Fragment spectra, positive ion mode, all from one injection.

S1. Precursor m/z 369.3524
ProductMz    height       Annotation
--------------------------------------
81.071       3.4          C6H9+
95.086       3.7          C7H11+
109.101      3.6          C8H13+
119.085      3.5          C9H11+
121.101      2.9          C9H13+
133.101      4.1          C10H13+
135.116      8.0          C10H15+
147.116      14.0         C11H15+
149.132      5.4          C11H17+
161.132      14.5         C12H17+
175.147      6.5          C13H19+
189.163      3.6          C14H21+
201.163      2.7          C15H21+
203.179      3.1          C15H23+
215.179      5.0          C16H23+
233.226      3.0          C17H29+
243.210      5.3          C18H27+
257.226      3.4          C19H29+
259.241      4.2          C19H31+
273.257      2.9          C20H33+ loss of C7H12
287.273      3.7          C21H35+ loss of C6H10
369.352      100.0        C27H45+ precursor
Composition C27H45+; not identified further. Possibly formed in the source. Confidence 1.00. RT 10.6 min.

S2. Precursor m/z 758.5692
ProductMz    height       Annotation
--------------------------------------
184.072      33.8         C5H15NO4P+
383.367      42.9         C28H47+
478.394      3.2
492.401      2.5
682.652      5.6
758.569      100.0        C42H81NO8P+ precursor
Fragments are those of a phosphatidylcholine. Mass fits PC 34:2, C42H80NO8P, as [M+H]+. RT 11.2 min.

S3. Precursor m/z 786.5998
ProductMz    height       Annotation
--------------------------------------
184.073      23.4         C5H15NO4P+
243.207      0.7
287.273      1.2          C21H35+
369.352      15.1         C27H45+
413.262      1.7
445.337      0.7
557.159      1.9
616.180      7.4
676.238      1.8
714.552      1.1
714.611      3.2          C42H85NO5P+ loss of C2O3
786.602      100.0        C44H85NO8P+ precursor
Fragments are those of a phosphatidylcholine. Mass fits PC 36:2, C44H84NO8P, as [M+H]+. RT 11.3 min.

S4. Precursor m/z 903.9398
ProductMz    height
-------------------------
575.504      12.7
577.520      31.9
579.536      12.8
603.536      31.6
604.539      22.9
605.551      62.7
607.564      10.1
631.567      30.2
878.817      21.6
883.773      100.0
Unassigned. RT 10.9 min.

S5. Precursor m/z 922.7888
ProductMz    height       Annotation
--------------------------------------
203.179      2.8
269.226      3.5          C20H29+
287.237      4.9          C20H31O+
295.242      2.5
313.255      6.5          C22H33O+
337.273      4.6          C21H37O3+
339.289      5.3          C21H39O3+
575.501      70.1         C37H67O4+
577.517      3.2          C37H69O4+
599.503      3.7          C39H67O4+
601.517      65.6         C39H69O4+
603.533      3.6          C39H71O4+
623.503      25.7         C41H67O4+
625.519      28.3         C41H69O4+
649.519      17.6         C43H69O4+
651.535      7.2          C43H71O4+
887.747      3.0          C59H99O5+ loss of H2O + NH3
905.759      32.7         C59H101O6+ loss of NH3
919.828      3.6
922.782      100.0        C59H104NO6+ precursor
Lipid: TG 56:7 (C59H100O6, [M+NH4]+). RT 10.3 min.

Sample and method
Organism: Mus musculus
Sample metadata: treatment: maternal control diet plus BPA; time: 10 months; material: plasma
Project: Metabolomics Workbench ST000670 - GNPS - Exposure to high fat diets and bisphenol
